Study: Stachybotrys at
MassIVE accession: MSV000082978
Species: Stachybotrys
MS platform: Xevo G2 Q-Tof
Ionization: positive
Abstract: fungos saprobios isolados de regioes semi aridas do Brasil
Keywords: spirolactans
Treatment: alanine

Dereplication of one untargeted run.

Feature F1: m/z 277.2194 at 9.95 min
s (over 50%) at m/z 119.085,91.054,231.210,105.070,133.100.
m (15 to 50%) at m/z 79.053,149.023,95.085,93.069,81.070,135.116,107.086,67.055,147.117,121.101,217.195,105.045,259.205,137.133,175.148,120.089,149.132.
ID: The ion is C18H29O2+.
Peak assignments: 67.055: C5H7+; 79.053: C6H7+ (C12H22O2 lost); 81.070: C6H9+ (C12H20O2 lost); 91.054: C7H7+ (C11H22O2 lost); 93.069: C7H9+ (C11H20O2 lost); 95.085: C7H11+ (C11H18O2 lost); 105.070: C8H9+ (C10H20O2 lost); 107.086: C8H11+ (C10H18O2 lost); 119.085: C9H11+ (C9H18O2 lost); 121.101: C9H13+ (C9H16O2 lost); 133.100: C10H13+ (C8H16O2 lost); 135.116: C10H15+ (C8H14O2 lost); 137.133: C10H17+ (C8H12O2 lost); 147.117: C11H15+ (C7H14O2 lost); 149.132: C11H17+ (C7H12O2 lost); 175.148: C13H19+ (C5H10O2 lost); 217.195: C16H25+ (C2H4O2 lost); 231.210: C17H27+ (CH2O2 lost); 259.205: C18H27O+ (H2O lost)

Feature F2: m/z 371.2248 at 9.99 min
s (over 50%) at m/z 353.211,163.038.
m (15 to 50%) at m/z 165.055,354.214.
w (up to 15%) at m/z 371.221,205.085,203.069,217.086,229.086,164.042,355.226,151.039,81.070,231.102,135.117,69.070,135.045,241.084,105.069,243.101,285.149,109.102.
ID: The ion is C23H31O4+.
Chance of each structure: Daurichromenic acid, CC(C)=CCCC(C)=CCCC1(C)C=Cc2c(cc(C)c(C(=O)O)c2O)O1 as [M+H]+ 0.10; CC(C)=CCCC(C)=CCCC1(C)Oc2c(C=O)c(CO)cc(O)c2CC1O as [M+H-H2O]+ 0.10; none of these 0.80
Peak assignments: 69.070: C5H9+; 81.070: C6H9+; 105.069: C8H9+; 135.117: C10H15+; 151.039: C8H7O3+; 163.038: C9H7O3+; 165.055: C9H9O3+; 203.069: C12H11O3+ (C11H20O lost); 205.085: C12H13O3+ (C11H18O lost); 217.086: C13H13O3+ (C10H18O lost); 229.086: C14H13O3+ (C9H18O lost); 231.102: C14H15O3+ (C9H16O lost); 241.084: C15H13O3+ (C8H18O lost); 243.101: C15H15O3+ (C8H16O lost); 285.149: C18H21O3+ (C5H10O lost); 353.211: C23H29O3+ (H2O lost); 371.221: precursor

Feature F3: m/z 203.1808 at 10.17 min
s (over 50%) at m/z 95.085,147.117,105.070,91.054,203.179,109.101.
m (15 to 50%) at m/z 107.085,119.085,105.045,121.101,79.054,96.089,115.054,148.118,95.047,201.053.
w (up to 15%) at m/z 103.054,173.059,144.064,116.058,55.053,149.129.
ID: The ion is C15H23+.
Peak assignments: 79.054: C6H7+ (C9H16 lost); 91.054: C7H7+ (C8H16 lost); 95.085: C7H11+ (C8H12 lost); 103.054: C8H7+ (C7H16 lost); 105.070: C8H9+ (C7H14 lost); 107.085: C8H11+ (C7H12 lost); 109.101: C8H13+ (C7H10 lost); 119.085: C9H11+ (C6H12 lost); 121.101: C9H13+ (C6H10 lost); 147.117: C11H15+ (C4H8 lost); 203.179: precursor

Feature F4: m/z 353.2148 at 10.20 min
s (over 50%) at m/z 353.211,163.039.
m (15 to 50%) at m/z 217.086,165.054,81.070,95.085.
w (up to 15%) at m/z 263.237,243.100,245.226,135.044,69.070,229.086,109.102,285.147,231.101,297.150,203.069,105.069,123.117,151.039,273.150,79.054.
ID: The ion is C23H29O3+. Another ion of the same compound would help confirm this.
Peak assignments: 69.070: C5H9+; 79.054: C6H7+; 81.070: C6H9+; 95.085: C7H11+; 105.069: C8H9+; 109.102: C8H13+; 123.117: C9H15+; 135.044: C8H7O2+; 151.039: C8H7O3+; 163.039: C9H7O3+ (C14H22 lost); 165.054: C9H9O3+ (C14H20 lost); 203.069: C12H11O3+ (C11H18 lost); 217.086: C13H13O3+ (C10H16 lost); 229.086: C14H13O3+ (C9H16 lost); 231.101: C14H15O3+ (C9H14 lost); 243.100: C15H15O3+ (C8H14 lost); 273.150: C17H21O3+ (C6H8 lost); 285.147: C18H21O3+ (C5H8 lost); 297.150: C19H21O3+ (C4H8 lost); 353.211: precursor

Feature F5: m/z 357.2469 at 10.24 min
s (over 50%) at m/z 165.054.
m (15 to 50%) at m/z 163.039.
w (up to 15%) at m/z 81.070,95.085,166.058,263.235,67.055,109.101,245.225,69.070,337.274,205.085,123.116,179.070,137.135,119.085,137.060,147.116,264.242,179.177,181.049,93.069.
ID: Likely formula C23H32O3 ([M+H]+, ion C23H33O3+).
Chance of each structure for C23H32O3 [M+H]+: CC(C)=CCCC(C)=CCCC(C)=CCc1c(O)cc(C)c(C=O)c1O 0.09; 1-Formylneogrifolin, CC(C)=CCCC(C)=CCCC(C)=CCc1c(C)c(C=O)cc(O)c1O 0.05; none of these 0.86
Peak assignments: 67.055: C5H7+; 69.070: C5H9+; 81.070: C6H9+; 95.085: C7H11+; 109.101: C8H13+; 163.039: C9H7O3+ (C14H26 lost); 165.054: C9H9O3+ (C14H24 lost); 245.225: C18H29+ (C5H4O3 lost)

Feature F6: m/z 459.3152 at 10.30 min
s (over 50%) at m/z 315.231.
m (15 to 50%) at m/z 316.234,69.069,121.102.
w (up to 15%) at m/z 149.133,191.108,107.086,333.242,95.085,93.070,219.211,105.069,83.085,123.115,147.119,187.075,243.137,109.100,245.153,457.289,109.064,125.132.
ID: Likely formula C28H42O5 ([M+H]+, ion C28H43O5+). Likely class: Prenol lipids.
Chance of each structure for C28H42O5 [M+H]+: Chaxine B, CC(C)C(C)C=CC(C)C1CCC2C(=CC(=O)OC3(C)CCC(O)CC3=O)C(=O)CCC21C 0.41; CC(C)C(C)C=CC(C)C1CCC2C(=CC(=O)OC3CCC(C)(O)C(=O)C3)C(=O)CCC21C 0.16; none of these 0.43
Peak assignments: 69.069: C5H9+; 83.085: C6H11+; 93.070: C7H9+; 95.085: C7H11+; 105.069: C8H9+; 107.086: C8H11+; 109.064: C7H9O+; 123.115: C9H15+; 125.132: C9H17+; 149.133: C11H17+; 187.075: C12H11O2+; 219.211: C16H27+; 243.137: C16H19O2+; 245.153: C16H21O2+; 315.231: C21H31O2+ (C7H12O3 lost); 333.242: C21H33O3+ (C7H10O2 lost)

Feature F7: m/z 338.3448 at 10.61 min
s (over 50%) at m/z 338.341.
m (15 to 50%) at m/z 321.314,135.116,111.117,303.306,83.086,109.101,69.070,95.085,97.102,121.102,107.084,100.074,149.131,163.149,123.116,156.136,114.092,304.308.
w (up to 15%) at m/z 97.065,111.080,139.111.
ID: Lipid FA 22:1 amide (C22H43NO, [M+H]+); chains and positions are not fixed.
Peak assignments: 69.070: C5H9+; 83.086: C6H11+; 95.085: C7H11+; 97.065: C6H9O+; 97.102: C7H13+; 109.101: C8H13+; 111.080: C7H11O+; 111.117: C8H15+; 114.092: C6H12NO+; 121.102: C9H13+; 123.116: C9H15+; 135.116: C10H15+; 139.111: C9H15O+ (C13H29N lost); 149.131: C11H17+ (C11H27NO lost); 163.149: C12H19+ (C10H25NO lost); 321.314: C22H41O+ (NH3 lost); 338.341: precursor

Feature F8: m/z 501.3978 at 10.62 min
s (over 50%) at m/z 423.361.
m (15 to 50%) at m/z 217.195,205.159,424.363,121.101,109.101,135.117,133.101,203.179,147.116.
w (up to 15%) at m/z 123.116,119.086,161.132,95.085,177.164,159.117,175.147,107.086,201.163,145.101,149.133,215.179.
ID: The ion is C32H53O4+. Likely class: Prenol lipids.
Peak assignments: 95.085: C7H11+; 107.086: C8H11+; 109.101: C8H13+; 119.086: C9H11+; 121.101: C9H13+; 123.116: C9H15+; 133.101: C10H13+; 135.117: C10H15+; 145.101: C11H13+; 147.116: C11H15+; 149.133: C11H17+; 159.117: C12H15+; 161.132: C12H17+; 175.147: C13H19+; 177.164: C13H21+; 201.163: C15H21+; 203.179: C15H23+; 205.159: C14H21O+; 215.179: C16H23+; 217.195: C16H25+; 423.361: C30H47O+ (C2H6O3 lost)
